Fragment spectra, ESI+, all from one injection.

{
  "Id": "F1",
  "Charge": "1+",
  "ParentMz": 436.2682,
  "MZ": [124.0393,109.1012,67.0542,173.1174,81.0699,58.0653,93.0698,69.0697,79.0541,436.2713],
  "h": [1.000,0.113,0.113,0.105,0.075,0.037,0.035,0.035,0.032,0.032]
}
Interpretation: Formula only (level 4): C24H37NO6, [M+H]+. Eluted at 5.1 min.
Annotated peaks: 67.0542: C5H7+ | 81.0699: C6H9+ | 109.1012: C8H13+ | 124.0393: C6H6NO2+ | 173.1174: C9H17O3+ | 436.2713: precursor

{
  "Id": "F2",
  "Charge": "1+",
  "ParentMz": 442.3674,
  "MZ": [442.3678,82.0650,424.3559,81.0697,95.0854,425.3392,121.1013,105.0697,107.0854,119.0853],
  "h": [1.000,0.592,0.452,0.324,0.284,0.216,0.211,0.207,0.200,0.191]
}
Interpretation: Ion formula C29H48NO2+; adduct and structure open. Eluted at 7.6 min.
Annotated peaks: 81.0697: C6H9+ | 82.0650: C5H8N+ | 95.0854: C7H11+ | 105.0697: C8H9+ | 107.0854: C8H11+ | 119.0853: C9H11+ | 121.1013: C9H13+ | 424.3559: C29H46NO+ (H2O lost) | 442.3678: precursor

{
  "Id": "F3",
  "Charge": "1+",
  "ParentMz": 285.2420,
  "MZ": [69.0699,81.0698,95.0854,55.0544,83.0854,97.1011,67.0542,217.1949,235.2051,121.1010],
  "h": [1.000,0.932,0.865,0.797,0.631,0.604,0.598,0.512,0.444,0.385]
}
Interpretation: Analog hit: Methyl 12-hydroxyoctadecanoate | CCCCCCC(O)CCCCCCCCCCC(=O)OC | [M+H]+ | delta -30.0470 | -C2H6. So [M+H]+ of C17H32O3. The link is tentative. Eluted at 6.4 min.
Annotated peaks: 55.0544: C4H7+ | 67.0542: C5H7+ | 69.0699: C5H9+ | 81.0698: C6H9+ | 83.0854: C6H11+ | 95.0854: C7H11+ | 97.1011: C7H13+ | 121.1010: C9H13+ | 217.1949: C16H25+ (CH8O3 lost) | 235.2051: C16H27O+ (CH6O2 lost)

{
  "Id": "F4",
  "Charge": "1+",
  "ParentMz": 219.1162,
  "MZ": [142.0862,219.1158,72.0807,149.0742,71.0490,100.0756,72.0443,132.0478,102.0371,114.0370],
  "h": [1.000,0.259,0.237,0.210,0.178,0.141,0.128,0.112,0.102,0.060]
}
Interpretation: Likely formula C9H18N2O2S ([M+H]+, ion C9H19N2O2S+). Likely class: Carboxylic acids and derivatives. Eluted at 4.7 min.
Annotated peaks: 71.0490: C4H7O+ | 72.0443: C3H6NO+ | 72.0807: C4H10N+ | 100.0756: C5H10NO+ | 102.0371: C4H8NS+ | 114.0370: C5H8NS+ | 132.0478: C5H10NOS+ (C4H9NO lost) | 142.0862: C7H12NO2+ (C2H7NS lost) | 149.0742: C5H13N2OS+ (C4H6O lost) | 219.1158: precursor
Structure candidates for C9H18N2O2S [M+H]+, most likely first: CC(C)C(=O)NCCC(=O)NCCS (in silico) 16% | N-[3-oxo-3-(2-sulfanylethylamino)propyl]butanamide, CCCC(=O)NCCC(=O)NCCS 8% | not listed 76%

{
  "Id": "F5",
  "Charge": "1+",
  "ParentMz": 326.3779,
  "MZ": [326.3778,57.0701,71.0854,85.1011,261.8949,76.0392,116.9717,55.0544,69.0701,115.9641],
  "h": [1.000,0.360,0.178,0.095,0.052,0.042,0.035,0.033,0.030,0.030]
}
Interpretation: Ion formula C22H48N+; adduct and structure open. Likely class: Organonitrogen compounds. Eluted at 7.9 min.
Annotated peaks: 55.0544: C4H7+ | 57.0701: C4H9+ | 69.0701: C5H9+ | 71.0854: C5H11+ | 85.1011: C6H13+ | 326.3778: precursor

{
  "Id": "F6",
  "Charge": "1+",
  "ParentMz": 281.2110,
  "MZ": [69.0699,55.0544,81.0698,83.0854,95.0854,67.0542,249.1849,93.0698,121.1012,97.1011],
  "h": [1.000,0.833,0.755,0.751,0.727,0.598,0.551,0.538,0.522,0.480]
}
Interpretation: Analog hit: MG 16:1 | [M+H-H2O]+ | delta -30.0470 | -C2H6. That gives C17H29O3+. The scaffold is a hypothesis. Eluted at 6.2 min.
Annotated peaks: 55.0544: C4H7+ | 67.0542: C5H7+ | 69.0699: C5H9+ | 81.0698: C6H9+ | 83.0854: C6H11+ | 93.0698: C7H9+ | 95.0854: C7H11+ | 97.1011: C7H13+ | 121.1012: C9H13+

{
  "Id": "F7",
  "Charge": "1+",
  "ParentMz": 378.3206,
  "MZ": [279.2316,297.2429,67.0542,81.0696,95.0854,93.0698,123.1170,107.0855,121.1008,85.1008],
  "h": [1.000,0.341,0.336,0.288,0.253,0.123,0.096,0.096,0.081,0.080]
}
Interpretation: Best ion formula, uncertain: C20H44NO5+. Another ion of the same compound would help confirm this. Eluted at 5.8 min.
Annotated peaks: 67.0542: C5H7+ | 81.0696: C6H9+ | 85.1008: C6H13+ | 93.0698: C7H9+ | 95.0854: C7H11+ | 107.0855: C8H11+ | 121.1008: C9H13+ | 123.1170: C9H15+ | 279.2316: C18H31O2+ (C2H13NO3 lost) | 297.2429: C18H33O3+ (C2H11NO2 lost)

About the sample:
Species: Mus musculus
Instrument: Q Exactive
Extract: 70% methanol
Material: feces
Genotype: wild type
Dataset: BAAT knockout mouse metabolome
